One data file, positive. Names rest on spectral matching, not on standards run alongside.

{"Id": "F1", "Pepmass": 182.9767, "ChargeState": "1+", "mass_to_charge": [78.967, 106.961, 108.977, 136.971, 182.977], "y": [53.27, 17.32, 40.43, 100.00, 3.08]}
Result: Ion formula C4H7O4S2+; adduct and structure open. Class: Carboxylic acids and derivatives. Estimated probability 1.00. RT = 10.0 min.
Annotated peaks: m/z 78.967 CH3S2+ | m/z 106.961 C2H3OS2+ loss of C2H4O3 | m/z 108.977 C2H5OS2+ loss of C2H2O3 | m/z 136.971 C3H5O2S2+ loss of CH2O2 | m/z 182.977 precursor

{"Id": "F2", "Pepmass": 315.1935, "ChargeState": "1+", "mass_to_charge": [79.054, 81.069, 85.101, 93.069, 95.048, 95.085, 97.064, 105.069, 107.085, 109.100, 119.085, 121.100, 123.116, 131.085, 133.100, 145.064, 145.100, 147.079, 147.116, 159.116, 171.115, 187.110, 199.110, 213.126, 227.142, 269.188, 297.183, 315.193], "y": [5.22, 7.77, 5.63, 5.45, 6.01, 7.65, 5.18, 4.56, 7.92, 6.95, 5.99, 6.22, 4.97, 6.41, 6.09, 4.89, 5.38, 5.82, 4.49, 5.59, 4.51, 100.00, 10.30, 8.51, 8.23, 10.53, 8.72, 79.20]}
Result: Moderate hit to 1,4a-dimethyl-9-oxo-7-propan-2-yl-3,4,10,10a-tetrahydro-2H-phenanthrene-1-carboxylic acid, C1CCC2(C)c3ccc(C(C)C)cc3C(=O)CC2C1(C)C(=O)O; C20H26O3 as [M+H]+. The formula is firmer than the structure. RT = 10.0 min.
Annotated peaks: m/z 81.069 C6H9+ | m/z 107.085 C8H11+ | m/z 109.100 C8H13+ | m/z 131.085 C10H11+ | m/z 133.100 C10H13+ | m/z 145.064 C10H9O+ | m/z 147.079 C10H11O+ | m/z 147.116 C11H15+ | m/z 159.116 C12H15+ | m/z 171.115 C13H15+ | m/z 187.110 C13H15O+ | m/z 199.110 C14H15O+ | m/z 213.126 C15H17O+ | m/z 227.142 C16H19O+ loss of C4H8O2 | m/z 269.188 C19H25O+ loss of CH2O2 | m/z 315.193 precursor

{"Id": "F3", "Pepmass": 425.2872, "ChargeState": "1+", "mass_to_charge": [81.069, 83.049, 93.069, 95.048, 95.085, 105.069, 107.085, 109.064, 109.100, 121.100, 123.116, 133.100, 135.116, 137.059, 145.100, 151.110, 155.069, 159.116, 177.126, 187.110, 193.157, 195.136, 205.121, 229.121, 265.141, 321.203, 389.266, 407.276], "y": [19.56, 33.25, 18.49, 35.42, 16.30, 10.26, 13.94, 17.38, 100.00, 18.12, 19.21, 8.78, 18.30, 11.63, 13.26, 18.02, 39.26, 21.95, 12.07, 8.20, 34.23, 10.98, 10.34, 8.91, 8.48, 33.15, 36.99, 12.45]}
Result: Ion formula C24H41O6+; adduct and structure open. Estimated probability 1.00. RT = 10.0 min.
Annotated peaks: m/z 81.069 C6H9+ | m/z 83.049 C5H7O+ | m/z 93.069 C7H9+ | m/z 95.048 C6H7O+ | m/z 95.085 C7H11+ | m/z 105.069 C8H9+ | m/z 107.085 C8H11+ | m/z 109.064 C7H9O+ | m/z 109.100 C8H13+ | m/z 121.100 C9H13+ | m/z 123.116 C9H15+ | m/z 133.100 C10H13+ | m/z 135.116 C10H15+ | m/z 137.059 C8H9O2+ | m/z 145.100 C11H13+ | m/z 151.110 C10H15O+ | m/z 155.069 C8H11O3+ | m/z 159.116 C12H15+ | m/z 177.126 C12H17O+ | m/z 187.110 C13H15O+ | m/z 193.157 C13H21O+ | m/z 195.136 C12H19O2+ | m/z 205.121 C13H17O2+ | m/z 229.121 C15H17O2+ | m/z 265.141 C15H21O4+ | m/z 321.203 C19H29O4+ | m/z 389.266 C24H37O4+ loss of 2 H2O | m/z 407.276 C24H39O5+ loss of H2O

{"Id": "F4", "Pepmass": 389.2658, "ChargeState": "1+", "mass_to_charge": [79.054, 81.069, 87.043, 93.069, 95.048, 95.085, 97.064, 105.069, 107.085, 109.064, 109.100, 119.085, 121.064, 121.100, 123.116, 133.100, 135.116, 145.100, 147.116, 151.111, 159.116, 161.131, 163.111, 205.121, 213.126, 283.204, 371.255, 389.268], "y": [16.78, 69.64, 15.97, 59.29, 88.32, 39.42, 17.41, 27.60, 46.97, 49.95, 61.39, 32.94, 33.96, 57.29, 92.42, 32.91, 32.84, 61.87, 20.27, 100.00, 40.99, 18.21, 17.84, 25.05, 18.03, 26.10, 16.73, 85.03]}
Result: Ion formula C24H37O4+; adduct and structure open. Estimated probability 1.00. Possibly an in-source product of F3. RT = 10.1 min.
Annotated peaks: m/z 79.054 C6H7+ | m/z 81.069 C6H9+ | m/z 87.043 C4H7O2+ | m/z 93.069 C7H9+ | m/z 95.048 C6H7O+ | m/z 95.085 C7H11+ | m/z 97.064 C6H9O+ | m/z 105.069 C8H9+ | m/z 107.085 C8H11+ | m/z 109.064 C7H9O+ | m/z 109.100 C8H13+ | m/z 119.085 C9H11+ | m/z 121.064 C8H9O+ | m/z 121.100 C9H13+ | m/z 123.116 C9H15+ | m/z 133.100 C10H13+ | m/z 135.116 C10H15+ | m/z 145.100 C11H13+ | m/z 147.116 C11H15+ | m/z 151.111 C10H15O+ | m/z 159.116 C12H15+ | m/z 161.131 C12H17+ | m/z 163.111 C11H15O+ | m/z 205.121 C13H17O2+ | m/z 213.126 C15H17O+ | m/z 283.204 C20H27O+ | m/z 371.255 C24H35O3+ loss of H2O | m/z 389.268 precursor

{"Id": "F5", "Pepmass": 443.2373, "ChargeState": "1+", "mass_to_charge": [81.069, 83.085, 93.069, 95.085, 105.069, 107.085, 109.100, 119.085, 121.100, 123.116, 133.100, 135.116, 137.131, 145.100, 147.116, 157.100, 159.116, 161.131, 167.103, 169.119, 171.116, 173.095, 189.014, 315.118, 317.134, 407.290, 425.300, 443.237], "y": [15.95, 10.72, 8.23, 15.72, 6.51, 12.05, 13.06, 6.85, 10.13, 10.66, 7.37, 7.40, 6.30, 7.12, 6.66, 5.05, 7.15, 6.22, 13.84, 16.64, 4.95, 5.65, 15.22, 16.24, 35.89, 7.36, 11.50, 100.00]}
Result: C24H36NaO6+; most likely C24H36O6 as [M+Na]+. No structure assigned. Estimated probability 0.97. RT = 10.1 min.
Annotated peaks: m/z 81.069 C6H9+ | m/z 83.085 C6H11+ | m/z 93.069 C7H9+ | m/z 95.085 C7H11+ | m/z 105.069 C8H9+ | m/z 107.085 C8H11+ | m/z 109.100 C8H13+ | m/z 119.085 C9H11+ | m/z 121.100 C9H13+ | m/z 123.116 C9H15+ | m/z 133.100 C10H13+ | m/z 135.116 C10H15+ | m/z 137.131 C10H17+ | m/z 145.100 C11H13+ | m/z 147.116 C11H15+ | m/z 157.100 C12H13+ | m/z 159.116 C12H15+ | m/z 161.131 C12H17+ | m/z 167.103 C8H16NaO2+ | m/z 169.119 C8H18NaO2+ | m/z 171.116 C13H15+ | m/z 173.095 C12H13O+ | m/z 189.014 C8H6NaO4+ | m/z 315.118 C16H20NaO5+ | m/z 317.134 C16H22NaO5+ | m/z 443.237 precursor

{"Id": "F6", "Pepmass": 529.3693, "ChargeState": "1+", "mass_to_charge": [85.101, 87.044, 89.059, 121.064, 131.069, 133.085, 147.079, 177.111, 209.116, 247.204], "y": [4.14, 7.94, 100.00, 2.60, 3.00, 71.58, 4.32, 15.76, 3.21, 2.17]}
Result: Ion formula C29H53O8+; adduct and structure open. Estimated probability 0.94. RT = 10.1 min.
Annotated peaks: m/z 85.101 C6H13+ | m/z 87.044 C4H7O2+ | m/z 147.079 C10H11O+

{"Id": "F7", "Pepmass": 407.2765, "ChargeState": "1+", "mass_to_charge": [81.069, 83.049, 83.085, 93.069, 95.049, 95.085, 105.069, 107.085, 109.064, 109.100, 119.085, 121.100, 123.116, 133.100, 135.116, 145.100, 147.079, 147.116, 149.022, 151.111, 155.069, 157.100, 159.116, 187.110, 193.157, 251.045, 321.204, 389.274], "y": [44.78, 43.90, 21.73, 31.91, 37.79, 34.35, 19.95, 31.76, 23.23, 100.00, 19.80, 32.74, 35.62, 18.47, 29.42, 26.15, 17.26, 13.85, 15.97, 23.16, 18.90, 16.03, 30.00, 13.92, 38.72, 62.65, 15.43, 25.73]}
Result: Ion formula C24H39O5+; adduct and structure open. Estimated probability 1.00. RT = 10.1 min.
Annotated peaks: m/z 81.069 C6H9+ | m/z 83.049 C5H7O+ | m/z 83.085 C6H11+ | m/z 93.069 C7H9+ | m/z 95.049 C6H7O+ | m/z 95.085 C7H11+ | m/z 105.069 C8H9+ | m/z 107.085 C8H11+ | m/z 109.064 C7H9O+ | m/z 109.100 C8H13+ | m/z 119.085 C9H11+ | m/z 121.100 C9H13+ | m/z 123.116 C9H15+ | m/z 133.100 C10H13+ | m/z 135.116 C10H15+ | m/z 145.100 C11H13+ | m/z 147.079 C10H11O+ | m/z 147.116 C11H15+ | m/z 149.022 C8H5O3+ | m/z 151.111 C10H15O+ | m/z 155.069 C8H11O3+ | m/z 157.100 C12H13+ | m/z 159.116 C12H15+ | m/z 187.110 C13H15O+ | m/z 193.157 C13H21O+ | m/z 321.204 C19H29O4+ loss of C5H10O

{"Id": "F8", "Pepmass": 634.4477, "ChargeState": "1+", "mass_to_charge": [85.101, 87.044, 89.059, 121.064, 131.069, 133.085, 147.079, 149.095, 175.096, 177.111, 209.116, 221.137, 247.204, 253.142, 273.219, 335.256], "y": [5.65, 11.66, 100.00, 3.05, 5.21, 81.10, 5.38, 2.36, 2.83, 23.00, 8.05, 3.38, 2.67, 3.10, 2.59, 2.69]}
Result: [M+NH4]+ of C33H60O10. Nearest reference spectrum Nonoxynol-9, CCCCCCCCCc1ccc(OCCOCCOCCOCCOCCOCCOCCOCCOCCO)cc1; the fit is partial, so an isomer is as likely. RT = 10.1 min.
Annotated peaks: m/z 85.101 C6H13+ | m/z 87.044 C4H7O2+ | m/z 89.059 C4H9O2+ | m/z 121.064 C8H9O+ | m/z 131.069 C6H11O3+ | m/z 133.085 C6H13O3+ | m/z 147.079 C10H11O+ | m/z 149.095 C10H13O+ | m/z 175.096 C8H15O4+ | m/z 177.111 C8H17O4+ | m/z 209.116 C12H17O3+ | m/z 221.137 C10H21O5+ | m/z 247.204 C17H27O+ | m/z 273.219 C19H29O+ | m/z 335.256 C21H35O3+

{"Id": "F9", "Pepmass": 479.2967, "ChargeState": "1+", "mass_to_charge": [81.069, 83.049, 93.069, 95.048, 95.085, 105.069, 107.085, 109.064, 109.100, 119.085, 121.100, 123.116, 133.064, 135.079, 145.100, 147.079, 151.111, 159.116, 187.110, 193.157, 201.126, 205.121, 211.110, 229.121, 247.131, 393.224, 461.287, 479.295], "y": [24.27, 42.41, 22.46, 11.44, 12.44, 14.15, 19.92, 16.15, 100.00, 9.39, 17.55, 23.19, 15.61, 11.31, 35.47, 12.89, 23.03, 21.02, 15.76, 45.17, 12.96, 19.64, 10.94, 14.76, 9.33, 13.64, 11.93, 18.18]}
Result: Ion formula C27H43O7+; adduct and structure open. Estimated probability 1.00. RT = 10.1 min.
Annotated peaks: m/z 81.069 C6H9+ | m/z 83.049 C5H7O+ | m/z 93.069 C7H9+ | m/z 95.048 C6H7O+ | m/z 95.085 C7H11+ | m/z 105.069 C8H9+ | m/z 107.085 C8H11+ | m/z 109.064 C7H9O+ | m/z 109.100 C8H13+ | m/z 119.085 C9H11+ | m/z 121.100 C9H13+ | m/z 123.116 C9H15+ | m/z 133.064 C9H9O+ | m/z 135.079 C9H11O+ | m/z 145.100 C11H13+ | m/z 147.079 C10H11O+ | m/z 151.111 C10H15O+ | m/z 159.116 C12H15+ | m/z 187.110 C13H15O+ | m/z 193.157 C13H21O+ | m/z 201.126 C14H17O+ | m/z 205.121 C13H17O2+ | m/z 211.110 C15H15O+ | m/z 229.121 C15H17O2+ | m/z 247.131 C15H19O3+ | m/z 393.224 C22H33O6+ loss of C5H10O | m/z 461.287 C27H41O6+ loss of H2O | m/z 479.295 precursor

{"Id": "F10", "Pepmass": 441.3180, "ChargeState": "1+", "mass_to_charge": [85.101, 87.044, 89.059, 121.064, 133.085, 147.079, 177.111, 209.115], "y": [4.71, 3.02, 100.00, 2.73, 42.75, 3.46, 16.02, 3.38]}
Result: C25H45O6+; most likely C25H44O6 as [M+H]+. No structure assigned. Class: Phenol ethers. Estimated probability 0.83. RT = 10.1 min.
Annotated peaks: m/z 85.101 C6H13+
Candidates for C25H44O6 [M+H]+, with the chance of each: CCCCCCCCCc1ccc(OCCOCCOCCOCCOCCO)cc1 (0.47) | CCCCCCCCCc1ccccc1OCCOCCOCCOCCOCCO (0.04) | other (0.49)

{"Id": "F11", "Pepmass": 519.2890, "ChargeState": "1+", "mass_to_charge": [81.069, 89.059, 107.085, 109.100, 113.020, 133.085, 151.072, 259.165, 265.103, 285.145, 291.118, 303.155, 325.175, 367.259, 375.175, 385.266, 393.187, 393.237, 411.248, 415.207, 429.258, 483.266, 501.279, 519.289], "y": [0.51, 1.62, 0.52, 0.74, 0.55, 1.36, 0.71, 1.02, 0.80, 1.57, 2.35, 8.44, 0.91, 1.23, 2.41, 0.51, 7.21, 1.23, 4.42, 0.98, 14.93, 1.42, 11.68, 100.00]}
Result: C27H44NaO8+; most likely C27H44O8 as [M+Na]+. No structure assigned. Estimated probability 0.98. RT = 10.1 min.
Annotated peaks: m/z 109.100 C8H13+ | m/z 151.072 C7H12NaO2+ | m/z 259.165 C15H24NaO2+ | m/z 265.103 C12H18NaO5+ | m/z 285.145 C16H22NaO3+ | m/z 291.118 C14H20NaO5+ | m/z 303.155 C16H24NaO4+ | m/z 325.175 C19H26NaO3+ | m/z 367.259 C23H36NaO2+ | m/z 375.175 C19H28NaO6+ | m/z 393.187 C19H30NaO7+ | m/z 411.248 C24H36NaO4+ | m/z 415.207 C22H32NaO6+ | m/z 429.258 C24H38NaO5+ loss of C3H6O3 | m/z 501.279 C27H42NaO7+ loss of H2O | m/z 519.289 precursor

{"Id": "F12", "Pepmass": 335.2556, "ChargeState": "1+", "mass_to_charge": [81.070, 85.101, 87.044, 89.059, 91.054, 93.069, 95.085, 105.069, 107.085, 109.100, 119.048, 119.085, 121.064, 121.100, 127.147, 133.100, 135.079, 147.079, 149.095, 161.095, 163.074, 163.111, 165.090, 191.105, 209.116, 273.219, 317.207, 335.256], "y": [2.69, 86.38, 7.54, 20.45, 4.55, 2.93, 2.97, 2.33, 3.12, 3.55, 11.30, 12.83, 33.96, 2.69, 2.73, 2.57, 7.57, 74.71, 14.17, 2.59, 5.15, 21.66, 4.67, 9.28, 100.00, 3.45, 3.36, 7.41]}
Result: Ion formula C21H35O3+; adduct and structure open. Estimated probability 0.93. RT = 10.2 min.
Annotated peaks: m/z 85.101 C6H13+ | m/z 87.044 C4H7O2+ | m/z 91.054 C7H7+ | m/z 119.048 C8H7O+ | m/z 119.085 C9H11+ | m/z 121.064 C8H9O+ | m/z 135.079 C9H11O+ | m/z 147.079 C10H11O+ | m/z 149.095 C10H13O+ | m/z 163.074 C10H11O2+ | m/z 163.111 C11H15O+ | m/z 165.090 C10H13O2+ | m/z 191.105 C12H15O2+ | m/z 209.116 C12H17O3+ | m/z 335.256 precursor

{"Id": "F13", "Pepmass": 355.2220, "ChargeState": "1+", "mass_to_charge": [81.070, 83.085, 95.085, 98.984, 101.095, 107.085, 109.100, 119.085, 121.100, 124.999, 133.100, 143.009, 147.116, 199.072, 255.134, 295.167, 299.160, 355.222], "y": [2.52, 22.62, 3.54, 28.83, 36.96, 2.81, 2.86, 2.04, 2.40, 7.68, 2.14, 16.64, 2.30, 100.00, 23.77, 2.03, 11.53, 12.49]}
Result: C16H36O6P+; most likely C16H35O6P as [M+H]+. No structure assigned. Class: Organic phosphoric acids and derivatives. Estimated probability 0.98. RT = 10.2 min.
Annotated peaks: m/z 83.085 C6H11+ | m/z 98.984 H4O4P+ | m/z 101.095 C6H13O+ | m/z 124.999 C2H6O4P+ | m/z 143.009 C2H8O5P+ | m/z 199.072 C6H16O5P+ | m/z 255.134 C10H24O5P+ | m/z 299.160 C12H28O6P+ loss of C4H8 | m/z 355.222 precursor
Candidates for C16H35O6P [M+H]+, with the chance of each: CCCCOCCOP(=O)(OCCCC)OCCOCCCC (in silico) (0.22) | other (0.78)

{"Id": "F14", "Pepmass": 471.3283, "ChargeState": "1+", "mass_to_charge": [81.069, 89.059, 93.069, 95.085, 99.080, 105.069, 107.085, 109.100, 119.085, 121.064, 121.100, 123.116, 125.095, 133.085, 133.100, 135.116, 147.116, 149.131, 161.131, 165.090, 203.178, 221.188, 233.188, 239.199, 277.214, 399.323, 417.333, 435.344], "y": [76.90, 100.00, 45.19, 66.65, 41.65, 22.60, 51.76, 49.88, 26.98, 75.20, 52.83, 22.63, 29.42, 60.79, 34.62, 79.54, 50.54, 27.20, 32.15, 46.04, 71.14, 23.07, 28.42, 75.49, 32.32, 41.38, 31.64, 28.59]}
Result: Ion formula C26H47O7+; adduct and structure open. This ion alone may not settle the call. Estimated probability 0.94. RT = 10.3 min.
Annotated peaks: m/z 81.069 C6H9+ | m/z 93.069 C7H9+ | m/z 95.085 C7H11+ | m/z 99.080 C6H11O+ | m/z 105.069 C8H9+ | m/z 107.085 C8H11+ | m/z 109.100 C8H13+ | m/z 119.085 C9H11+ | m/z 121.064 C8H9O+ | m/z 121.100 C9H13+ | m/z 123.116 C9H15+ | m/z 125.095 C8H13O+ | m/z 133.100 C10H13+ | m/z 135.116 C10H15+ | m/z 147.116 C11H15+ | m/z 149.131 C11H17+ | m/z 161.131 C12H17+ | m/z 165.090 C10H13O2+ | m/z 203.178 C15H23+ | m/z 221.188 C15H25O+ | m/z 233.188 C16H25O+ | m/z 239.199 C15H27O2+ | m/z 277.214 C18H29O2+

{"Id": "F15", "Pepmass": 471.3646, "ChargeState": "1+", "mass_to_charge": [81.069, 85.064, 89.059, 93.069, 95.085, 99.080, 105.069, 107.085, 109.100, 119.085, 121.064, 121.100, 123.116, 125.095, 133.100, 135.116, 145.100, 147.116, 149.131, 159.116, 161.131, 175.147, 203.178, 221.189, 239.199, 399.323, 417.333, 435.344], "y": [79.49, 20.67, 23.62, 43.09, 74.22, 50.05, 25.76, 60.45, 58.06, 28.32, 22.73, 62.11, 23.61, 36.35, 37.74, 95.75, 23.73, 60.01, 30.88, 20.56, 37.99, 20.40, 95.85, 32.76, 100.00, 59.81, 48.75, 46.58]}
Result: C27H51O6+; most likely C27H50O6 as [M+H]+. No structure assigned. Estimated probability 0.86. RT = 10.3 min.
Annotated peaks: m/z 81.069 C6H9+ | m/z 85.064 C5H9O+ | m/z 93.069 C7H9+ | m/z 95.085 C7H11+ | m/z 99.080 C6H11O+ | m/z 105.069 C8H9+ | m/z 107.085 C8H11+ | m/z 109.100 C8H13+ | m/z 119.085 C9H11+ | m/z 121.064 C8H9O+ | m/z 121.100 C9H13+ | m/z 123.116 C9H15+ | m/z 125.095 C8H13O+ | m/z 133.100 C10H13+ | m/z 135.116 C10H15+ | m/z 145.100 C11H13+ | m/z 147.116 C11H15+ | m/z 149.131 C11H17+ | m/z 159.116 C12H15+ | m/z 161.131 C12H17+ | m/z 175.147 C13H19+ | m/z 203.178 C15H23+ | m/z 221.189 C15H25O+ | m/z 239.199 C15H27O2+ | m/z 399.323 C27H43O2+ loss of H8O4 | m/z 417.333 C27H45O3+ loss of 3 H2O | m/z 435.344 C27H47O4+ loss of 2 H2O

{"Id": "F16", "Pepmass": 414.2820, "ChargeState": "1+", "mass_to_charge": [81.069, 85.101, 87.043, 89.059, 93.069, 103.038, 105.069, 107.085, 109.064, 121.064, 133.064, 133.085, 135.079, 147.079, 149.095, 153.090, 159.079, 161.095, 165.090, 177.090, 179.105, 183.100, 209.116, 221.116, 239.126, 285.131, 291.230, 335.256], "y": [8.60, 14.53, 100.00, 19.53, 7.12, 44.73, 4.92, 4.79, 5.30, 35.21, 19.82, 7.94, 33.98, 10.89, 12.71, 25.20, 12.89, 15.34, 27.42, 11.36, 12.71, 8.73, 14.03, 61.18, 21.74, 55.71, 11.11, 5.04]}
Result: Ion formula C22H40NO6+; adduct and structure open. Estimated probability 0.93. RT = 10.3 min.
Annotated peaks: m/z 81.069 C6H9+ | m/z 85.101 C6H13+ | m/z 87.043 C4H7O2+ | m/z 93.069 C7H9+ | m/z 103.038 C4H7O3+ | m/z 105.069 C8H9+ | m/z 107.085 C8H11+ | m/z 109.064 C7H9O+ | m/z 121.064 C8H9O+ | m/z 133.064 C9H9O+ | m/z 135.079 C9H11O+ | m/z 147.079 C10H11O+ | m/z 149.095 C10H13O+ | m/z 153.090 C9H13O2+ | m/z 159.079 C11H11O+ | m/z 161.095 C11H13O+ | m/z 165.090 C10H13O2+ | m/z 177.090 C11H13O2+ | m/z 179.105 C11H15O2+ | m/z 183.100 C10H15O3+ | m/z 209.116 C12H17O3+ | m/z 221.116 C13H17O3+ | m/z 239.126 C13H19O4+ | m/z 285.131 C14H21O6+ | m/z 291.230 C19H31O2+ | m/z 335.256 C21H35O3+ loss of CH5NO3

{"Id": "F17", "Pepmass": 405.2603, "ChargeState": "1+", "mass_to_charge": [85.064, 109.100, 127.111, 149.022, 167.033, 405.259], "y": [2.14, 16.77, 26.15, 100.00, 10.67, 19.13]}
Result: C24H37O5+; most likely C24H36O5 as [M+H]+. No structure assigned. Class: Benzene and substituted derivatives. Estimated probability 0.98. RT = 10.3 min.
Annotated peaks: m/z 109.100 C8H13+ | m/z 127.111 C8H15O+ | m/z 149.022 C8H5O3+ | m/z 167.033 C8H7O4+ | m/z 405.259 precursor
Candidates for C24H36O5 [M+H]+, with the chance of each: 2-O-octanoyl 1-O-octyl benzene-1,2-dicarboxylate, CCCCCCCCOC(=O)c1ccccc1C(=O)OC(=O)CCCCCCC (0.07) | CCCCC(CC)COC(=O)c1ccccc1C(=O)OCC(CC)CCC(C)=O (in silico) (0.05) | CCCCCCCCOC(=O)c1ccccc1C(=O)OCCCCCCCC=O (in silico) (0.03) | other (0.85)

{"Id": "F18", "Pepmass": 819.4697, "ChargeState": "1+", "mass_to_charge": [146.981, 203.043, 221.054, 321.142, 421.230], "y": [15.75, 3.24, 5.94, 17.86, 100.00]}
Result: Ion formula C36H78NaO14P2+; adduct and structure open. Estimated probability 0.99. RT = 10.3 min.
Annotated peaks: m/z 221.054 C6H15NaO5P+ | m/z 321.142 C12H27NaO6P+ | m/z 421.230 C18H39NaO7P+

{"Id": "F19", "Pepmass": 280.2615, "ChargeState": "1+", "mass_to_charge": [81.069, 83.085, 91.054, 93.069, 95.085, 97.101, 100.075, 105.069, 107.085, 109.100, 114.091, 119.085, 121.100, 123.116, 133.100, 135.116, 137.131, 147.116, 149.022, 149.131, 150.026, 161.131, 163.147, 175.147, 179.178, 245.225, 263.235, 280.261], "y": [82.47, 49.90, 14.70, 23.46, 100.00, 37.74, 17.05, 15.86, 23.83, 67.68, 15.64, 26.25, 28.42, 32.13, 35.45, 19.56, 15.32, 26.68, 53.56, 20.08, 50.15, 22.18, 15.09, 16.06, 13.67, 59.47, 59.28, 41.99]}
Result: Ion formula C18H34NO+; adduct and structure open. Estimated probability 0.99. RT = 10.3 min.
Annotated peaks: m/z 81.069 C6H9+ | m/z 83.085 C6H11+ | m/z 91.054 C7H7+ | m/z 93.069 C7H9+ | m/z 95.085 C7H11+ | m/z 97.101 C7H13+ | m/z 100.075 C5H10NO+ | m/z 105.069 C8H9+ | m/z 107.085 C8H11+ | m/z 109.100 C8H13+ | m/z 114.091 C6H12NO+ | m/z 119.085 C9H11+ | m/z 121.100 C9H13+ | m/z 123.116 C9H15+ | m/z 133.100 C10H13+ | m/z 135.116 C10H15+ | m/z 137.131 C10H17+ | m/z 147.116 C11H15+ | m/z 149.131 C11H17+ | m/z 163.147 C12H19+ | m/z 179.178 C13H23+ | m/z 245.225 C18H29+ loss of H2O + NH3 | m/z 263.235 C18H31O+ loss of NH3 | m/z 280.261 precursor

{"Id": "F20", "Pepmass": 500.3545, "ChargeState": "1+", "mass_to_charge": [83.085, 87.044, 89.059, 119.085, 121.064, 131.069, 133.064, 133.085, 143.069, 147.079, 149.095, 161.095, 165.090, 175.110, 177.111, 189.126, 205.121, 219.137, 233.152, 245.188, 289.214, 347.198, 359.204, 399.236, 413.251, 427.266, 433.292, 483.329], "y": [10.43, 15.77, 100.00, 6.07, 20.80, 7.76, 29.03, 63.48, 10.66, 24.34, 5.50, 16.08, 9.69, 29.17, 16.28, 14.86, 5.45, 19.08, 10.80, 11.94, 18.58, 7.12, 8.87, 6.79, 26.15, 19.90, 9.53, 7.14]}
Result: C27H50NO7+; most likely C27H46O7 as [M+NH4]+. No structure assigned. Estimated probability 0.98. RT = 10.3 min.
Annotated peaks: m/z 83.085 C6H11+ | m/z 87.044 C4H7O2+ | m/z 119.085 C9H11+ | m/z 121.064 C8H9O+ | m/z 131.069 C6H11O3+ | m/z 133.064 C9H9O+ | m/z 143.069 C7H11O3+ | m/z 147.079 C10H11O+ | m/z 149.095 C10H13O+ | m/z 161.095 C11H13O+ | m/z 165.090 C10H13O2+ | m/z 175.110 C12H15O+ | m/z 189.126 C13H17O+ | m/z 205.121 C13H17O2+ | m/z 219.137 C14H19O2+ | m/z 233.152 C15H21O2+ | m/z 245.188 C17H25O+ | m/z 359.204 C18H31O7+ | m/z 399.236 C21H35O7+ | m/z 413.251 C22H37O7+ loss of C5H13N | m/z 427.266 C23H39O7+ loss of C4H11N | m/z 433.292 C26H41O5+ loss of CH9NO2 | m/z 483.329 C27H47O7+ loss of NH3

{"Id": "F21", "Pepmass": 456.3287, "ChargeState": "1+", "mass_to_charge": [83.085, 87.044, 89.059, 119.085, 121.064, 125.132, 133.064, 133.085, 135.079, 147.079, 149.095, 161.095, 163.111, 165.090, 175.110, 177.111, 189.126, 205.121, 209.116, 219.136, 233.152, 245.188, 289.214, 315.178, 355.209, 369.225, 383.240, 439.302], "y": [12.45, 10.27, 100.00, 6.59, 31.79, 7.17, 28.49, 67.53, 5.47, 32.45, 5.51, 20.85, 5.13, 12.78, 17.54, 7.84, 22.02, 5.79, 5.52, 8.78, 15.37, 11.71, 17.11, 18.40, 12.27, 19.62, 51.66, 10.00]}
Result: C25H46NO6+; most likely C25H42O6 as [M+NH4]+. No structure assigned. Estimated probability 1.00. RT = 10.3 min.
Annotated peaks: m/z 83.085 C6H11+ | m/z 87.044 C4H7O2+ | m/z 119.085 C9H11+ | m/z 121.064 C8H9O+ | m/z 125.132 C9H17+ | m/z 133.064 C9H9O+ | m/z 135.079 C9H11O+ | m/z 147.079 C10H11O+ | m/z 149.095 C10H13O+ | m/z 161.095 C11H13O+ | m/z 163.111 C11H15O+ | m/z 165.090 C10H13O2+ | m/z 175.110 C12H15O+ | m/z 189.126 C13H17O+ | m/z 205.121 C13H17O2+ | m/z 209.116 C12H17O3+ | m/z 219.136 C14H19O2+ | m/z 233.152 C15H21O2+ | m/z 245.188 C17H25O+ | m/z 315.178 C16H27O6+ | m/z 355.209 C19H31O6+ | m/z 369.225 C20H33O6+ loss of C5H13N | m/z 383.240 C21H35O6+ loss of C4H11N | m/z 439.302 C25H43O6+ loss of NH3

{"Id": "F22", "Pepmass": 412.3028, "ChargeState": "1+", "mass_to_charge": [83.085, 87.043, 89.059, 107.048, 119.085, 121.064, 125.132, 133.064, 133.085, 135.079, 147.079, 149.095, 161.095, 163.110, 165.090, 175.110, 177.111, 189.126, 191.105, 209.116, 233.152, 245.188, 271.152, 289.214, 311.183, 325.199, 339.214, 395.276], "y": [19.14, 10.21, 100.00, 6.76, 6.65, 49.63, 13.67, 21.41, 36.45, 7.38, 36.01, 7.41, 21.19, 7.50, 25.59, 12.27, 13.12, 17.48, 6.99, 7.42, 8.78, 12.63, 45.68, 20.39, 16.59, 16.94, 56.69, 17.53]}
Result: Ion formula C23H42NO5+; adduct and structure open. Estimated probability 1.00. RT = 10.3 min.
Annotated peaks: m/z 83.085 C6H11+ | m/z 87.043 C4H7O2+ | m/z 107.048 C7H7O+ | m/z 119.085 C9H11+ | m/z 121.064 C8H9O+ | m/z 125.132 C9H17+ | m/z 133.064 C9H9O+ | m/z 135.079 C9H11O+ | m/z 147.079 C10H11O+ | m/z 149.095 C10H13O+ | m/z 161.095 C11H13O+ | m/z 163.110 C11H15O+ | m/z 165.090 C10H13O2+ | m/z 175.110 C12H15O+ | m/z 189.126 C13H17O+ | m/z 191.105 C12H15O2+ | m/z 209.116 C12H17O3+ | m/z 271.152 C14H23O5+ | m/z 311.183 C17H27O5+ | m/z 325.199 C18H29O5+ loss of C5H13N | m/z 339.214 C19H31O5+ loss of C4H11N | m/z 395.276 C23H39O5+ loss of NH3

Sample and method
Source given for the study: environmental samples
Instrument: Q Exactive
Preparation in this study: PPL solid-phase extraction of seawater and aerosol samples, methanol elution, LC-MS on Q Exactive.
Run details: extract: PPL solid-phase extraction, methanol elution; time: bloom 3
Dataset: IIN - MART2018 Sea Spray Aerosol
MassIVE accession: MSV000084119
